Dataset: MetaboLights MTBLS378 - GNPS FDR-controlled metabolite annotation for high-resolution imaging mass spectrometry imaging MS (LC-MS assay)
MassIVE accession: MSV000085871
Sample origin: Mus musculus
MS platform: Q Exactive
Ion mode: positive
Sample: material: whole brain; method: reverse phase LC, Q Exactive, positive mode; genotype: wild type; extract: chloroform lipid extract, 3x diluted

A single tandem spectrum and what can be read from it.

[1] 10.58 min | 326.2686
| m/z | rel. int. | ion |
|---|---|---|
| 71.0864 | 30 | C5H11+ |
| 98.9065 | 6 |  |
| 121.0654 | 15 | C8H9O+ |
| 157.9668 | 6 |  |
| 178.8154 | 6 |  |
| 183.1021 | 100 | C10H15O3+ (C9H21N lost) |
| 235.2400 | 7 |  |
| 308.2950 | 59 |  |
Call: Composition C19H36NO3+; not identified further. May be an in-source fragment.
